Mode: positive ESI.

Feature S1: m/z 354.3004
164.1434 100 C11H18N+
196.1695 78 C12H22NO+
264.2321 49 C17H30NO+
85.0649 31 C5H9O+
194.1538 30 C12H20NO+
296.2584 29 C18H34NO2+
96.0807 27 C6H10N+
152.1069 25 C9H14NO+
319.1541 18
268.2269 17 C16H30NO2+
The ion is C21H40NO3+. tR 6.6 min.

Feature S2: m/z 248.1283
206.1174 100 C12H16NO2+
188.1067 75 C12H14NO+
248.1285 45 precursor
220.0966 28 C12H14NO3+
129.0697 23 C10H9+
91.0542 20 C7H7+
75.0443 15 C3H7O2+
146.0961 12 C10H12N+
143.0854 11 C11H11+
216.1017 10 C13H14NO2+
The ion is C14H18NO3+. tR 5.4 min.

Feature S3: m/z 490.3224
103.0754 100 C5H11O2+
89.0597 86 C4H9O2+
177.1122 82 C8H17O4+
145.0859 53 C7H13O3+
143.0702 51 C7H11O3+
97.0647 50 C6H9O+
127.0754 46 C7H11O2+
95.0492 45 C6H7O+
83.0493 40 C5H7O+
236.1496 38 C10H22NO5+
The ion is C21H48NO11+. Likely class: Organooxygen compounds. tR 5.1 min.

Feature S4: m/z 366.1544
271.0963 100 C16H15O4+
159.0440 88 C10H7O2+
289.1070 59 C16H17O5+
253.0858 28 C16H13O3+
225.0911 17 C15H13O2+
181.1009 15 C14H13+
331.1539 12
243.1015 12 C15H15O3+
331.1170 12 C18H19O6+
349.1644 11
Likely formula C18H20O7 ([M+NH4]+, ion C18H24NO7+). tR 6.4 min.

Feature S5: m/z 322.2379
322.2379 100 precursor
104.0706 52 C4H10NO2+
304.2273 21 C19H30NO2+
121.1011 14
87.0441 14 C4H7O2+
248.1280 13
173.1171 13 C9H17O3+
107.0855 12 C8H11+
109.1012 12 C8H13+
149.0961 12 C10H13O+
The ion is C19H32NO3+. tR 5.5 min.

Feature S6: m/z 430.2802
236.1491 100 C10H22NO5+
430.2798 93 precursor
412.2691 45 C22H38NO6+
144.1018 12 C7H14NO2+
394.2585 7 C22H36NO5+
93.0698 3
81.0700 3
79.0543 3
Likely formula C22H39NO7 ([M+H]+, ion C22H40NO7+). tR 5.9 min.

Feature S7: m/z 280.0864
280.0865 100 precursor
262.0759 96 C11H12N5OS+
234.0807 62 C10H12N5S+
182.0494 42 C6H8N5S+
262.1799 22
135.0440 16 C8H7O2+
99.0440 14 C5H7O2+
227.1276 7
245.1384 6
110.0964 5 C7H12N+
Likely formula C11H13N5O2S ([M+H]+, ion C11H14N5O2S+). tR 5.0 min.
Chance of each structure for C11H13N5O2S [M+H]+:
  CSc1nc(NCC=C(C)C(=O)O)c2[nH]cnc2n1 (in silico), p=22%
  other, p=78%

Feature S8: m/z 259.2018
170.1175 100 C9H16NO2+
86.0965 64 C5H12N+
242.0812 55
214.0862 22
146.1175 20 C7H16NO2+
172.0604 11
100.0393 10 C4H6NO2+
112.0393 9 C5H6NO2+
140.0341 6
241.0966 5
Likely formula C13H26N2O3 ([M+H]+, ion C13H27N2O3+). Likely class: Carboxylic acids and derivatives. tR 5.1 min.

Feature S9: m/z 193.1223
193.1221 100 precursor
161.0960 46 C11H13O+
133.1010 26 C10H13+
175.1116 16 C12H15O+
119.0854 15 C9H11+
147.1167 13 C11H15+
105.0698 12 C8H9+
135.0802 9 C9H11O+
151.1116 8 C10H15O+
109.0648 7 C7H9O+
The ion is C12H17O2+. tR 6.4 min.

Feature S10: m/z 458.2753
236.1493 100 C10H22NO5+
458.2757 77 precursor
426.2487 36 C22H36NO7+
440.2646 24 C23H38NO7+
144.1019 12 C7H14NO2+
408.2386 11 C22H34NO6+
191.1065 6 C12H15O2+
163.1118 4
109.0648 4
147.0803 4
The ion is C23H40NO8+. tR 6.5 min.

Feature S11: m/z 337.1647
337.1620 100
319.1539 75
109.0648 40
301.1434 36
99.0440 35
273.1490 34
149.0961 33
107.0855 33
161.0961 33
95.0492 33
No confident match or formula. tR 6.2 min.

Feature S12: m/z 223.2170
154.1463 100
85.0761 89 C4H9N2+
223.2169 16 precursor
107.0855 12 C8H11+
155.1541 9 C9H19N2+
153.1385 8 C9H17N2+
163.1117 8
125.0960 7
181.1220 5
205.1220 5
The ion is C14H27N2+. tR 5.4 min.

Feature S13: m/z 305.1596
101.0597 100 C5H9O2+
83.0493 52 C5H7O+
87.0441 23 C4H7O2+
287.1647 15
231.1013 12
105.0546 9 C4H9O3+
245.1539 6
287.1303 5
119.0703 5 C5H11O3+
269.1537 5
Likely formula C14H24O7 ([M+H]+, ion C14H25O7+). tR 6.6 min.

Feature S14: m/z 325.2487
325.2485 100 precursor
189.1232 95 C8H17N2O3+
172.0967 67 C8H14NO3+
257.1859 46 C13H25N2O3+
154.0862 32 C8H12NO2+
171.1128 18 C8H15N2O2+
255.1702 6 C13H23N2O3+
100.0392 6 C4H6NO2+
84.0808 5 C5H10N+
89.1073 5 C4H13N2+
Likely formula C18H32N2O3 ([M+H]+, ion C18H33N2O3+). tR 5.0 min.

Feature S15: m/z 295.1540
295.1525 100 precursor
277.1430 61 C16H21O4+
217.1223 44 C14H17O2+
259.1327 40 C16H19O3+
231.1378 35 C15H19O2+
189.1272 31 C13H17O+
235.1327 30 C14H19O3+
249.1483 30 C15H21O3+
165.1274 25 C11H17O+
123.0803 24 C8H11O+
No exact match. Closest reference: Burrodin, C=C1C(=O)OC2CC(C)C3C(O)CC(=O)C3(C)CC12 ([M+H]+ 265.1434), shifted by +30.0106 (+CH2O). So [M+H]+ of C16H22O5. The scaffold is a hypothesis. tR 5.9 min.

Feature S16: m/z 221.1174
221.1168 100 precursor
161.0960 45 C11H13O+
137.0596 33 C8H9O2+
179.1065 27 C11H15O2+
163.0752 27 C10H11O2+
137.0960 26 C9H13O+
203.1060 24 C13H15O2+
121.0647 22 C8H9O+
175.1116 21 C12H15O+
147.0804 18 C10H11O+
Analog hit: Eremofortin B | CC(C)=C1CC2(C)C(=CC1=O)C1OC1C(O)C2C | [M+H]+ | delta -28.0313 | -C2H4. So [M+H]+ of C13H16O3. Treat the relationship as a lead only. tR 6.2 min.

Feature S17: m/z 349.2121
281.1495 100 C14H21N2O4+
349.2121 73 precursor
147.0915 29 C9H11N2+
142.0862 7 C7H12NO2+
219.1165 5 C17H15+
331.1649 2
The ion is C19H29N2O4+. tR 5.4 min.

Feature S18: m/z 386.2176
236.1492 100 C10H22NO5+
386.2180 98 precursor
368.2067 44 C19H30NO6+
144.1018 14 C7H14NO2+
123.0803 9 C8H11O+
107.0491 8 C7H7O+
351.1438 7
151.0753 7 C9H11O2+
333.1329 4
305.1386 4 C17H21O5+
The ion is best explained as C19H32NO7+. tR 5.5 min.

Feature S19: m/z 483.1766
190.0862 100 C11H12NO2+
294.0971 40 C14H16NO6+
86.0965 25 C5H12N+
145.1335 20 C7H17N2O+
483.1787 16 precursor
276.0865 16 C14H14NO5+
114.0914 14 C6H12NO+
465.1625 13
234.0760 8 C12H12NO4+
439.1319 8
Likely formula C25H26N2O8 ([M+H]+, ion C25H27N2O8+). tR 6.5 min.

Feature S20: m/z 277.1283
87.0441 100 C4H7O2+
105.0546 25 C4H9O3+
155.0702 13 C8H11O3+
173.0808 9 C8H13O4+
191.0913 3
The ion is C12H21O7+. tR 5.0 min.

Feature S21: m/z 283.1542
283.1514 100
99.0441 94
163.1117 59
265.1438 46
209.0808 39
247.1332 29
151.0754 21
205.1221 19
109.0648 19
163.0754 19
No annotation. tR 5.2 min.

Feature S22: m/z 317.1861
317.1878 100 precursor
285.1594 53 C17H21N2O2+
272.1278 24 C16H18NO3+
299.1357 11
229.1333 9 C14H17N2O+
299.0991 8
285.1244 8
257.1639 8 C16H21N2O+ (piece *c1cnc2cc(N(CC)CC)c(CCC)cc2c1O)
109.0648 8 C7H9O+
244.0968 7 C14H14NO3+ (piece *c1cc2ncc(C(=O)OC)c(O)c2cc1CCC)
[M+H]+ of C18H24N2O3: Amquinate, CCCc1cc2c(O)c(C(=O)OC)cnc2cc1N(CC)CC. tR 5.4 min.
Chance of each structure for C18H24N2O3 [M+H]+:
  Amquinate, CCCc1cc2c(O)c(C(=O)OC)cnc2cc1N(CC)CC, p=96%
  other, p=4%

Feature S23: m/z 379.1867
335.1965 100 C18H27N2O4+
379.1854 87 precursor
361.1752 51 C19H25N2O5+
317.1856 10 C18H25N2O3+
180.1746 10 C12H22N+
198.1850 10
361.1318 8
84.0809 5 C5H10N+
343.1556 5
315.1249 5
Ion formula probably C19H27N2O6+. tR 4.8 min.

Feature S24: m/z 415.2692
209.1170 100 C12H17O3+
183.1378 32 C11H19O2+
361.2374 30 C22H33O4+
245.1531 15
191.1067 14 C12H15O2+
125.0597 13 C7H9O2+
197.1170 12 C11H17O3+
121.1012 12
398.1173 11
107.0854 11 C8H11+
Likely formula C22H38O7 ([M+H]+, ion C22H39O7+). tR 6.7 min.

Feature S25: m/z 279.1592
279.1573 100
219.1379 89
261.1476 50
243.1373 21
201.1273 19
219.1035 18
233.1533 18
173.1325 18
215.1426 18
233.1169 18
No confident match or formula. tR 6.2 min.

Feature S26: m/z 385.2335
303.2067 100 C18H27N2O2+
367.2230 88 C19H31N2O5+
321.2173 49 C18H29N2O3+
234.1489 13 C14H20NO2+
116.0706 10 C5H10NO2+
252.1596 8 C14H22NO3+
304.1910 7 C18H26NO3+
335.1058 7
286.1803 6 C18H24NO2+
353.2078 5 C18H29N2O5+
Likely formula C19H32N2O6 ([M+H]+, ion C19H33N2O6+). tR 5.2 min.

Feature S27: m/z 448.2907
448.2907 100 precursor
236.1493 59 C10H22NO5+
430.2800 52 C22H40NO7+
144.1020 9 C7H14NO2+
95.0855 8 C7H11+
412.2682 6 C22H38NO6+
169.0858 6 C9H13O3+
431.1631 5
107.0854 5 C8H11+
226.1807 5 C13H24NO2+
Likely formula C22H41NO8 ([M+H]+, ion C22H42NO8+). tR 6.5 min.

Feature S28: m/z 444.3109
444.3110 100 precursor
426.3000 14 C27H40NO3+
408.2897 13 C27H38NO2+
114.0914 5 C6H12NO+
126.1277 2 C8H16N+
409.1440 2
109.0647 2 C7H9O+
301.1795 1 C19H25O3+
107.0856 1 C8H11+
109.1013 1 C8H13+
The ion is C27H42NO4+. tR 5.8 min.

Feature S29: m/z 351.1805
351.1781 100 precursor
333.1692 57 C19H25O5+
109.0648 46 C7H9O+
107.0855 45 C8H11+
151.0755 42 C9H11O2+
121.1011 40
99.0441 40 C5H7O2+
95.0491 39 C6H7O+
123.0804 39 C8H11O+
135.0804 38 C9H11O+
Likely formula C19H26O6 ([M+H]+, ion C19H27O6+). tR 6.6 min.

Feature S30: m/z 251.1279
233.1174 100 C14H17O3+
251.1276 85 precursor
205.1220 76 C13H17O2+
191.1065 66 C12H15O2+
145.1011 54 C11H13+
133.1011 51 C10H13+
233.1537 51
99.0440 50
187.1114 48 C13H15O+
105.0698 47 C8H9+
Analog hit: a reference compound | CC(C(=O)O)=C1CCC2(C)CCC(=O)C(C)C2C1=O | [M+H]+ | delta -14.0157 | -CH2. Ion C14H19O4+, neutral C14H18O4. The formula is firmer than the structure. tR 5.6 min.

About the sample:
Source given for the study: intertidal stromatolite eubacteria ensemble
Mass spectrometer: Q Exactive
Run details: setting: stromatolite barrage pool; method: C18 reverse phase, positive ESI, Q Exactive; site: S7; extract: methanol (100%); material: pool water (dissolved organic matter)
Project: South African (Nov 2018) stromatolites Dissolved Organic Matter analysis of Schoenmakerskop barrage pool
